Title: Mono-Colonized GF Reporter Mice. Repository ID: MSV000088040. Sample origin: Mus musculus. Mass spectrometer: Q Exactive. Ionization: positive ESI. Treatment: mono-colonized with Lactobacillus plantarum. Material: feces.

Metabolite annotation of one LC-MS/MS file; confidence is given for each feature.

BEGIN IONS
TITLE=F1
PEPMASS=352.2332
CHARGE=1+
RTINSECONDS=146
59.050 38 C3H7O+
84.081 19
86.097 22
95.086 36 C7H11+
97.065 100 C6H9O+
99.044 55 C5H7O2+
99.081 25 C6H11O+
101.060 68 C5H9O2+
111.081 18 C7H11O+
113.060 29 C6H9O2+
123.081 64 C8H11O+
131.070 61 C6H11O3+
209.079 15
265.142 17
END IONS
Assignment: The ion is C16H34NO7+. Class: Organooxygen compounds.

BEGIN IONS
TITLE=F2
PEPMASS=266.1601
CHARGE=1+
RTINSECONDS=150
59.050 26 C3H7O+
71.049 22 C4H7O+
82.065 11
97.065 11 C6H9O+
99.044 22 C5H7O2+
101.060 46 C5H9O2+
113.060 13 C6H9O2+
121.102 37 C9H13+
123.081 100 C8H11O+
124.084 12
161.107 13
162.091 41 C10H12NO+
209.079 12
221.128 13
END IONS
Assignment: The ion is C11H24NO6+.

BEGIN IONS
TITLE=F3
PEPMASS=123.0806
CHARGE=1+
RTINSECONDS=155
56.965 7
67.055 5 C5H7+
70.013 5
79.018 37 C5H3O+
79.054 3 C6H7+
81.070 12 C6H9+
88.023 13
91.889 3
95.049 3 C6H7O+
95.086 11 C7H11+
96.044 6
100.024 9
105.070 4 C8H9+
123.081 100 C8H11O+ precursor
END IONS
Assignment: Likely formula C8H10O ([M+H]+, ion C8H11O+).

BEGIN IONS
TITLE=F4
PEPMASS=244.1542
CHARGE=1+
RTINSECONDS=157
72.081 11
86.096 12
97.065 25 C6H9O+
109.065 22 C7H9O+
111.044 45 C6H7O2+
121.101 22 C9H13+
123.081 20 C8H11O+
139.112 22 C9H15O+
149.096 12 C10H13O+
167.107 100 C10H15O2+
168.110 12
169.086 23 C9H13O3+
191.107 12 C12H15O2+
209.118 18 C12H17O3+
END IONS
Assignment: The ion is C12H22NO4+.

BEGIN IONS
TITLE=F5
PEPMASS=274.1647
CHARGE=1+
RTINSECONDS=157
55.055 7 C4H7+
69.070 13 C5H9+
97.065 99 C6H9O+
101.060 14 C5H9O2+
109.065 6 C7H9O+
113.060 5 C6H9O2+
115.076 100 C6H11O2+
123.081 10 C8H11O+
125.060 39 C7H9O2+
143.070 13 C7H11O3+
169.086 7 C9H13O3+
181.122 7 C11H17O2+
215.128 9 C11H19O4+
223.133 5
END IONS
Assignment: The ion is C13H24NO5+.

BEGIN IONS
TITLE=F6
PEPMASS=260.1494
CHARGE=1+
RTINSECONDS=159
95.086 31 C7H11+
97.065 83 C6H9O+
101.060 31 C5H9O2+
109.065 57 C7H9O+
115.076 27 C6H11O2+
123.080 41 C8H11O+
137.096 55 C9H13O+
167.071 33 C9H11O3+
169.086 44 C9H13O3+
179.107 100 C11H15O2+
183.102 33 C10H15O3+
185.081 29 C9H13O4+
207.102 44 C12H15O3+
225.112 66 C12H17O4+
END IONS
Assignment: The ion is C12H22NO5+.

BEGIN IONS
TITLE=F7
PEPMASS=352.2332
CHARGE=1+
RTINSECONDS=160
59.050 29 C3H7O+
69.070 21 C5H9+
70.065 27
86.096 20
95.086 51 C7H11+
97.065 100 C6H9O+
99.044 35 C5H7O2+
101.060 34 C5H9O2+
111.081 32 C7H11O+
113.060 34 C6H9O2+
123.081 45 C8H11O+
131.071 45 C6H11O3+
209.079 24
265.141 49
END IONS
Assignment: The ion is C16H34NO7+. Class: Organooxygen compounds.

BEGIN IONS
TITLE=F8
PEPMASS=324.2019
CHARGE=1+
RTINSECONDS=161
55.055 23 C4H7+
59.050 21 C3H7O+
69.070 22 C5H9+
86.097 18
95.086 64 C7H11+
97.065 100 C6H9O+
99.044 25 C5H7O2+
101.060 26 C5H9O2+
111.081 15 C7H11O+
113.060 21 C6H9O2+
115.076 12 C6H11O2+
123.081 26 C8H11O+
131.071 77 C6H11O3+
137.096 23 C9H13O+
END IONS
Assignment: Likely formula C14H26O7 ([M+NH4]+, ion C14H30NO7+).
